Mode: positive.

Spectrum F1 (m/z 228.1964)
msms = [(210.186, 100, "C13H24NO+ (loss of H2O)"), (83.086, 30, "C6H11+"), (137.133, 25, "C10H17+ (loss of C3H9NO2)"), (81.070, 22, "C6H9+"), (72.045, 12, "C3H6NO+"), (95.086, 8, "C7H11+"), (57.070, 5, "C4H9+"), (97.101, 5, "C7H13+"), (58.066, 5, "C3H8N+"), (228.196, 4, "C13H26NO2+ (precursor)"), (69.070, 4), (165.128, 3), (149.060, 2), (147.117, 2), (88.076, 2)]
Annotation: C13H26NO2+; most likely C13H25NO2 as [M+H]+. No structure assigned. (p = 0.98). RT 808 s.

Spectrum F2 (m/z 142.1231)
msms = [(142.123, 100, "C8H16NO+ (precursor)"), (56.050, 27, "C3H6N+ (loss of C5H10O)"), (70.065, 14, "C4H8N+ (loss of C4H8O)"), (72.081, 7, "C4H10N+ (loss of C4H6O)"), (86.060, 6, "C4H8NO+ (loss of C4H8)"), (60.045, 5, "C2H6NO+ (loss of C6H10)"), (128.020, 4), (113.096, 4, "C7H13O+ (loss of CH3N)"), (110.060, 3), (100.076, 3, "C5H10NO+ (loss of C3H6)"), (110.097, 3, "C7H12N+ (loss of CH4O)"), (99.081, 3, "C6H11O+ (loss of C2H5N)"), (96.081, 3, "C6H10N+ (loss of C2H6O)"), (84.081, 2, "C5H10N+ (loss of C3H6O)"), (69.070, 2, "C5H9+ (loss of C3H7NO)"), (104.071, 2), (83.086, 2, "C6H11+ (loss of C2H5NO)"), (124.076, 2), (55.055, 2, "C4H7+ (loss of C4H9NO)"), (105.003, 2), (124.113, 2, "C8H14N+ (loss of H2O)"), (113.116, 1), (59.049, 1, "C3H7O+ (loss of C5H9N)"), (118.086, 1), (101.096, 1), (58.066, 1), (71.049, 1), (82.066, 1)]
Annotation: The ion is C8H16NO+. (p = 1.00). RT 808 s.

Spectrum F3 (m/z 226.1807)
msms = [(208.170, 100, "C13H22NO+ (loss of H2O)"), (81.070, 79, "C6H9+"), (95.086, 62, "C7H11+"), (91.055, 55, "C7H7+"), (151.076, 37), (120.056, 33), (107.049, 25, "C7H7O+"), (67.054, 25, "C5H7+"), (180.175, 22, "C12H22N+ (loss of CH2O2)"), (131.086, 21, "C10H11+ (loss of C3H13NO2)"), (190.160, 20, "C13H20N+ (loss of 2 H2O)"), (93.070, 17, "C7H9+"), (105.070, 17, "C8H9+"), (112.076, 16, "C6H10NO+"), (79.054, 15, "C6H7+"), (226.181, 15, "C13H24NO2+ (precursor)"), (83.086, 14, "C6H11+"), (194.118, 14), (133.065, 14), (163.076, 14), (121.102, 13, "C9H13+"), (107.086, 12, "C8H11+"), (134.097, 12), (119.086, 11, "C9H11+"), (163.149, 11, "C12H19+ (loss of CH5NO2)"), (117.070, 10, "C9H9+"), (147.117, 10, "C11H15+ (loss of C2H9NO2)"), (96.081, 10, "C6H10N+")]
Annotation: C13H24NO2+; most likely C13H23NO2 as [M+H]+. No structure assigned. (p = 0.79). RT 809 s.

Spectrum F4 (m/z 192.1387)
msms = [(192.139, 100, "C12H18NO+ (precursor)"), (133.065, 65, "C9H9O+ (loss of C3H9N)"), (178.061, 18), (58.065, 17, "C3H8N+"), (160.049, 14), (105.070, 12, "C8H9+ (loss of C4H9NO)"), (96.995, 5), (83.960, 5), (132.082, 5, "C9H10N+ (loss of C3H8O)"), (160.076, 4), (132.018, 3), (105.033, 3, "C7H5O+ (loss of C5H13N)"), (121.898, 3), (117.000, 3), (112.011, 3), (79.083, 3)]
Annotation: The ion is C12H18NO+. (p = 0.97). RT 810 s.

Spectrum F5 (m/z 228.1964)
msms = [(210.186, 100, "C13H24NO+ (loss of H2O)"), (81.070, 58, "C6H9+"), (137.133, 48, "C10H17+ (loss of C3H9NO2)"), (83.086, 47, "C6H11+"), (72.045, 22, "C3H6NO+"), (228.197, 16, "C13H26NO2+ (precursor)"), (95.086, 15, "C7H11+"), (58.065, 12, "C3H8N+"), (69.070, 10, "C5H9+"), (97.102, 9, "C7H13+"), (57.070, 8, "C4H9+"), (149.060, 6), (155.143, 5, "C10H19O+ (loss of C3H7NO)"), (88.076, 5, "C4H10NO+"), (55.055, 4, "C4H7+"), (165.128, 4), (147.117, 3), (183.139, 3), (123.117, 3), (102.091, 2), (67.054, 2), (216.042, 2), (172.097, 2)]
Annotation: C13H26NO2+; most likely C13H25NO2 as [M+H]+. No structure assigned. (p = 0.97). RT 811 s.

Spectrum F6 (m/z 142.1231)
msms = [(142.123, 100, "C8H16NO+ (precursor)"), (56.050, 24, "C3H6N+ (loss of C5H10O)"), (70.065, 14, "C4H8N+ (loss of C4H8O)"), (72.081, 7, "C4H10N+ (loss of C4H6O)"), (86.060, 5, "C4H8NO+ (loss of C4H8)"), (60.045, 5, "C2H6NO+ (loss of C6H10)"), (110.097, 4, "C7H12N+ (loss of CH4O)"), (113.096, 4, "C7H13O+ (loss of CH3N)"), (110.060, 4), (96.081, 4, "C6H10N+ (loss of C2H6O)"), (100.076, 3, "C5H10NO+ (loss of C3H6)"), (128.019, 3), (99.081, 2, "C6H11O+ (loss of C2H5N)"), (69.070, 2, "C5H9+ (loss of C3H7NO)"), (84.081, 2, "C5H10N+ (loss of C3H6O)"), (124.112, 2, "C8H14N+ (loss of H2O)"), (104.071, 2), (83.086, 1, "C6H11+ (loss of C2H5NO)"), (124.076, 1), (105.003, 1), (113.116, 1), (81.070, 1, "C6H9+ (loss of C2H7NO)"), (110.009, 1), (55.055, 1, "C4H7+ (loss of C4H9NO)"), (71.049, 1, "C4H7O+ (loss of C4H9N)"), (100.024, 1), (114.092, 1), (85.065, 1)]
Annotation: The ion is C8H16NO+. (p = 1.00). RT 812 s.

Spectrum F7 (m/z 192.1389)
msms = [(192.139, 100, "C12H18NO+ (precursor)"), (133.065, 68, "C9H9O+ (loss of C3H9N)"), (160.051, 20), (178.060, 19), (58.065, 18, "C3H8N+"), (105.070, 16, "C8H9+ (loss of C4H9NO)"), (128.054, 11), (119.049, 10, "C8H7O+ (loss of C4H11N)"), (132.081, 7, "C9H10N+ (loss of C3H8O)"), (69.904, 3), (111.011, 3), (59.091, 3)]
Annotation: The ion is C12H18NO+. (p = 1.00). RT 814 s.

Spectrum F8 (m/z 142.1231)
msms = [(142.123, 100, "C8H16NO+ (precursor)"), (56.050, 26, "C3H6N+ (loss of C5H10O)"), (70.065, 16, "C4H8N+ (loss of C4H8O)"), (72.081, 7, "C4H10N+ (loss of C4H6O)"), (86.060, 5, "C4H8NO+ (loss of C4H8)"), (110.097, 4, "C7H12N+ (loss of CH4O)"), (113.097, 4, "C7H13O+ (loss of CH3N)"), (60.045, 4, "C2H6NO+ (loss of C6H10)"), (110.060, 4), (128.020, 3), (100.076, 3, "C5H10NO+ (loss of C3H6)"), (96.081, 3, "C6H10N+ (loss of C2H6O)"), (83.086, 2, "C6H11+ (loss of C2H5NO)"), (84.081, 2, "C5H10N+ (loss of C3H6O)"), (82.065, 2, "C5H8N+ (loss of C3H8O)"), (124.076, 2), (69.070, 2, "C5H9+ (loss of C3H7NO)"), (99.081, 2, "C6H11O+ (loss of C2H5N)"), (100.025, 1), (104.071, 1), (124.113, 1, "C8H14N+ (loss of H2O)"), (105.004, 1), (114.091, 1, "C6H12NO+ (loss of C2H4)"), (55.055, 1, "C4H7+ (loss of C4H9NO)"), (113.116, 1), (111.045, 1), (68.050, 1), (81.070, 1)]
Annotation: The ion is C8H16NO+. (p = 1.00). RT 815 s.

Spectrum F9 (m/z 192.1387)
msms = [(192.139, 100, "C12H18NO+ (precursor)"), (133.065, 74, "C9H9O+ (loss of C3H9N)"), (178.060, 17), (160.050, 17), (58.066, 14, "C3H8N+"), (105.071, 13, "C8H9+ (loss of C4H9NO)"), (132.082, 7, "C9H10N+ (loss of C3H8O)"), (147.045, 5), (119.049, 5, "C8H7O+ (loss of C4H11N)"), (128.053, 5), (150.056, 4), (83.960, 4), (111.012, 4), (131.082, 4)]
Annotation: The ion is C12H18NO+. (p = 0.97). RT 817 s.

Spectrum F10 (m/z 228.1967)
msms = [(58.066, 100, "C3H8N+"), (149.060, 50), (210.186, 44, "C13H24NO+ (loss of H2O)"), (88.076, 30, "C4H10NO+"), (228.197, 28, "C13H26NO2+ (precursor)"), (196.170, 24, "C12H22NO+ (loss of CH4O)"), (83.086, 23, "C6H11+"), (112.051, 19), (81.070, 18, "C6H9+"), (196.098, 17), (181.054, 14), (101.116, 14), (69.070, 13, "C5H9+"), (196.134, 13), (95.086, 12, "C7H11+"), (216.040, 12), (57.070, 12, "C4H9+"), (102.092, 12, "C5H12NO+"), (72.045, 11, "C3H6NO+"), (103.039, 11), (193.121, 11), (157.119, 10), (86.978, 9), (117.072, 9), (62.060, 8, "C2H8NO+")]
Annotation: The ion is C13H26NO2+. (p = 0.99). RT 818 s.

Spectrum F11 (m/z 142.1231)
msms = [(142.123, 100, "C8H16NO+ (precursor)"), (56.050, 25, "C3H6N+ (loss of C5H10O)"), (70.065, 16, "C4H8N+ (loss of C4H8O)"), (72.081, 9, "C4H10N+ (loss of C4H6O)"), (86.060, 5, "C4H8NO+ (loss of C4H8)"), (60.045, 4, "C2H6NO+ (loss of C6H10)"), (110.097, 4, "C7H12N+ (loss of CH4O)"), (113.097, 4, "C7H13O+ (loss of CH3N)"), (110.060, 3), (100.076, 3, "C5H10NO+ (loss of C3H6)"), (128.020, 3), (96.081, 3, "C6H10N+ (loss of C2H6O)"), (84.081, 2, "C5H10N+ (loss of C3H6O)"), (104.071, 2), (83.086, 2, "C6H11+ (loss of C2H5NO)"), (124.076, 2), (99.081, 2, "C6H11O+ (loss of C2H5N)"), (57.034, 1, "C3H5O+ (loss of C5H11N)"), (124.112, 1, "C8H14N+ (loss of H2O)"), (69.070, 1, "C5H9+ (loss of C3H7NO)"), (96.089, 1), (113.116, 1), (71.049, 1, "C4H7O+ (loss of C4H9N)"), (81.070, 1, "C6H9+ (loss of C2H7NO)"), (97.065, 1), (100.025, 1), (114.092, 1), (68.050, 1)]
Annotation: The ion is C8H16NO+. (p = 1.00). RT 819 s.

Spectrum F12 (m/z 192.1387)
msms = [(192.139, 100, "C12H18NO+ (precursor)"), (133.065, 71, "C9H9O+ (loss of C3H9N)"), (160.050, 22), (178.061, 21), (58.066, 17, "C3H8N+"), (105.070, 17, "C8H9+ (loss of C4H9NO)"), (128.053, 11), (111.011, 7), (83.960, 7), (165.055, 7), (132.081, 6, "C9H10N+ (loss of C3H8O)"), (119.049, 6, "C8H7O+ (loss of C4H11N)"), (100.076, 5, "C5H10NO+ (loss of C7H8)"), (96.995, 4), (146.877, 4), (158.014, 4), (81.895, 3)]
Annotation: The ion is C12H18NO+. (p = 0.97). RT 821 s.

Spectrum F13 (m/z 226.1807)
msms = [(135.117, 100, "C10H15+ (loss of C3H9NO2)"), (153.128, 99, "C10H17O+ (loss of C3H7NO)"), (97.065, 94, "C6H9O+"), (199.133, 88), (95.086, 69, "C7H11+"), (81.070, 68, "C6H9+"), (69.070, 67, "C5H9+"), (107.086, 63, "C8H11+"), (181.123, 61, "C11H17O2+ (loss of C2H7N)"), (137.133, 53, "C10H17+ (loss of C3H7NO2)"), (226.181, 48, "C13H24NO2+ (precursor)"), (93.070, 45, "C7H9+"), (111.117, 42, "C8H15+"), (91.054, 39, "C7H7+"), (151.076, 37), (208.170, 33, "C13H22NO+ (loss of H2O)"), (120.056, 32), (83.086, 31, "C6H11+"), (109.102, 26, "C8H13+"), (107.049, 21, "C7H7O+"), (155.144, 20, "C10H19O+ (loss of C3H5NO)"), (163.112, 19, "C11H15O+ (loss of C2H9NO)"), (194.119, 15), (163.076, 14), (121.102, 14, "C9H13+"), (133.065, 12), (105.070, 10, "C8H9+"), (79.054, 10, "C6H7+")]
Annotation: C13H24NO2+; most likely C13H23NO2 as [M+H]+. No structure assigned. (p = 0.83). RT 822 s.

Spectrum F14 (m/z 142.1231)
msms = [(142.123, 100, "C8H16NO+ (precursor)"), (56.050, 25, "C3H6N+ (loss of C5H10O)"), (70.065, 15, "C4H8N+ (loss of C4H8O)"), (72.081, 8, "C4H10N+ (loss of C4H6O)"), (60.045, 5, "C2H6NO+ (loss of C6H10)"), (86.060, 5, "C4H8NO+ (loss of C4H8)"), (113.097, 5, "C7H13O+ (loss of CH3N)"), (110.097, 4, "C7H12N+ (loss of CH4O)"), (110.060, 4), (128.020, 3), (100.076, 3, "C5H10NO+ (loss of C3H6)"), (96.081, 3, "C6H10N+ (loss of C2H6O)"), (99.081, 3, "C6H11O+ (loss of C2H5N)"), (83.086, 2, "C6H11+ (loss of C2H5NO)"), (124.113, 2, "C8H14N+ (loss of H2O)"), (104.071, 2), (124.076, 2), (69.070, 2, "C5H9+ (loss of C3H7NO)"), (84.081, 2, "C5H10N+ (loss of C3H6O)"), (55.055, 1, "C4H7+ (loss of C4H9NO)"), (100.025, 1), (82.065, 1, "C5H8N+ (loss of C3H8O)"), (72.045, 1), (101.096, 1), (97.101, 1), (113.116, 1), (105.004, 1), (114.092, 1)]
Annotation: The ion is C8H16NO+. (p = 1.00). RT 823 s.

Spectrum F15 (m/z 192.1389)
msms = [(192.139, 100, "C12H18NO+ (precursor)"), (133.065, 54, "C9H9O+ (loss of C3H9N)"), (128.053, 17), (160.050, 16), (178.061, 14), (105.070, 13, "C8H9+ (loss of C4H9NO)"), (58.065, 13, "C3H8N+"), (119.049, 9, "C8H7O+ (loss of C4H11N)"), (120.081, 7, "C8H10N+ (loss of C4H8O)"), (150.092, 7, "C9H12NO+ (loss of C3H6)"), (174.092, 4), (97.995, 4), (108.080, 4, "C7H10N+ (loss of C5H8O)"), (127.950, 4), (96.996, 4), (165.055, 4), (163.996, 3)]
Annotation: The ion is C12H18NO+. (p = 1.00). RT 825 s.

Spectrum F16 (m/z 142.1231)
msms = [(142.123, 100, "C8H16NO+ (precursor)"), (56.050, 26, "C3H6N+ (loss of C5H10O)"), (70.065, 14, "C4H8N+ (loss of C4H8O)"), (72.081, 8, "C4H10N+ (loss of C4H6O)"), (86.060, 6, "C4H8NO+ (loss of C4H8)"), (110.060, 4), (113.097, 4, "C7H13O+ (loss of CH3N)"), (110.097, 4, "C7H12N+ (loss of CH4O)"), (60.045, 4, "C2H6NO+ (loss of C6H10)"), (96.081, 3, "C6H10N+ (loss of C2H6O)"), (128.020, 3), (99.081, 3, "C6H11O+ (loss of C2H5N)"), (100.076, 3, "C5H10NO+ (loss of C3H6)"), (100.025, 2), (84.081, 2, "C5H10N+ (loss of C3H6O)"), (69.070, 2, "C5H9+ (loss of C3H7NO)"), (124.076, 2), (124.112, 2, "C8H14N+ (loss of H2O)"), (83.086, 2, "C6H11+ (loss of C2H5NO)"), (105.004, 1), (113.116, 1), (71.049, 1, "C4H7O+ (loss of C4H9N)"), (111.044, 1), (55.055, 1), (82.073, 1), (104.071, 1), (112.112, 1), (110.024, 1)]
Annotation: The ion is C8H16NO+. (p = 1.00). RT 826 s.

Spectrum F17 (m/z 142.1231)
msms = [(142.123, 100, "C8H16NO+ (precursor)"), (56.050, 25, "C3H6N+ (loss of C5H10O)"), (70.065, 14, "C4H8N+ (loss of C4H8O)"), (72.081, 8, "C4H10N+ (loss of C4H6O)"), (110.097, 4, "C7H12N+ (loss of CH4O)"), (110.061, 4), (86.060, 4, "C4H8NO+ (loss of C4H8)"), (60.045, 4, "C2H6NO+ (loss of C6H10)"), (113.096, 4, "C7H13O+ (loss of CH3N)"), (128.019, 3), (100.076, 3, "C5H10NO+ (loss of C3H6)"), (96.081, 3, "C6H10N+ (loss of C2H6O)"), (69.070, 2, "C5H9+ (loss of C3H7NO)"), (84.081, 2, "C5H10N+ (loss of C3H6O)"), (99.081, 2, "C6H11O+ (loss of C2H5N)"), (104.071, 2), (83.086, 2, "C6H11+ (loss of C2H5NO)"), (124.076, 1), (100.025, 1), (97.102, 1, "C7H13+ (loss of CH3NO)"), (59.049, 1, "C3H7O+ (loss of C5H9N)"), (113.115, 1), (55.055, 1, "C4H7+ (loss of C4H9NO)"), (105.004, 1), (82.066, 1, "C5H8N+ (loss of C3H8O)"), (124.113, 1, "C8H14N+ (loss of H2O)"), (71.049, 1), (81.070, 1)]
Annotation: The ion is C8H16NO+. (p = 1.00). RT 830 s.

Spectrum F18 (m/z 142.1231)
msms = [(142.123, 100, "C8H16NO+ (precursor)"), (56.050, 24, "C3H6N+ (loss of C5H10O)"), (70.065, 14, "C4H8N+ (loss of C4H8O)"), (72.081, 8, "C4H10N+ (loss of C4H6O)"), (86.060, 5, "C4H8NO+ (loss of C4H8)"), (113.096, 5, "C7H13O+ (loss of CH3N)"), (110.097, 4, "C7H12N+ (loss of CH4O)"), (60.045, 4, "C2H6NO+ (loss of C6H10)"), (100.076, 4, "C5H10NO+ (loss of C3H6)"), (128.020, 3), (96.081, 3, "C6H10N+ (loss of C2H6O)"), (110.060, 3), (84.081, 3, "C5H10N+ (loss of C3H6O)"), (99.081, 2, "C6H11O+ (loss of C2H5N)"), (81.070, 2, "C6H9+ (loss of C2H7NO)"), (104.071, 2), (69.070, 2, "C5H9+ (loss of C3H7NO)"), (83.086, 1, "C6H11+ (loss of C2H5NO)"), (111.044, 1), (59.049, 1, "C3H7O+ (loss of C5H9N)"), (71.049, 1, "C4H7O+ (loss of C4H9N)"), (100.025, 1), (124.112, 1, "C8H14N+ (loss of H2O)"), (113.115, 1), (85.065, 1, "C5H9O+ (loss of C3H7N)"), (97.101, 1, "C7H13+ (loss of CH3NO)"), (114.092, 1), (55.055, 1)]
Annotation: The ion is C8H16NO+. (p = 1.00). RT 833 s.

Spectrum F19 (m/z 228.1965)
msms = [(58.065, 100, "C3H8N+"), (210.186, 67, "C13H24NO+ (loss of H2O)"), (196.170, 47, "C12H22NO+ (loss of CH4O)"), (183.187, 37), (88.076, 33, "C4H10NO+"), (228.197, 33, "C13H26NO2+ (precursor)"), (83.086, 31, "C6H11+"), (149.060, 26), (95.086, 21, "C7H11+"), (118.087, 20, "C5H12NO2+"), (121.065, 16, "C8H9O+"), (57.070, 15, "C4H9+"), (109.102, 14, "C8H13+"), (81.070, 13, "C6H9+"), (196.134, 11), (93.070, 10, "C7H9+"), (100.113, 10, "C6H14N+"), (137.134, 10, "C10H17+ (loss of C3H9NO2)"), (183.171, 10), (97.101, 10, "C7H13+"), (71.086, 10, "C5H11+"), (196.096, 9), (142.159, 9, "C9H20N+ (loss of C4H6O2)"), (112.050, 9), (121.002, 9), (179.974, 8), (56.906, 8), (164.073, 8)]
Annotation: The ion is C13H26NO2+. (p = 1.00). RT 836 s.

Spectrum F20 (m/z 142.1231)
msms = [(142.123, 100, "C8H16NO+ (precursor)"), (56.050, 28, "C3H6N+ (loss of C5H10O)"), (70.065, 14, "C4H8N+ (loss of C4H8O)"), (72.081, 10, "C4H10N+ (loss of C4H6O)"), (86.060, 6, "C4H8NO+ (loss of C4H8)"), (110.097, 4, "C7H12N+ (loss of CH4O)"), (60.045, 4, "C2H6NO+ (loss of C6H10)"), (113.096, 4, "C7H13O+ (loss of CH3N)"), (84.081, 3, "C5H10N+ (loss of C3H6O)"), (96.081, 3, "C6H10N+ (loss of C2H6O)"), (100.076, 3, "C5H10NO+ (loss of C3H6)"), (83.086, 3, "C6H11+ (loss of C2H5NO)"), (128.020, 3), (110.060, 3), (69.070, 2, "C5H9+ (loss of C3H7NO)"), (99.081, 2, "C6H11O+ (loss of C2H5N)"), (124.076, 2), (104.071, 2), (55.055, 2, "C4H7+ (loss of C4H9NO)"), (100.025, 2), (57.034, 1, "C3H5O+ (loss of C5H11N)"), (82.065, 1), (68.050, 1), (81.070, 1), (71.049, 1), (112.112, 1), (97.102, 1), (96.089, 1)]
Annotation: The ion is C8H16NO+. (p = 1.00). RT 837 s.

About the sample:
Mass spectrometer: Q Exactive
Preparation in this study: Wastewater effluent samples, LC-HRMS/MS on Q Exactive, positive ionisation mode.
Study design: Swiss wastewater treatment plant effluent samples were measured by LC-HRMS/MS for retrospective non-target analysis in regulatory water monitoring. Samples come from many plants collected in two different weeks.
This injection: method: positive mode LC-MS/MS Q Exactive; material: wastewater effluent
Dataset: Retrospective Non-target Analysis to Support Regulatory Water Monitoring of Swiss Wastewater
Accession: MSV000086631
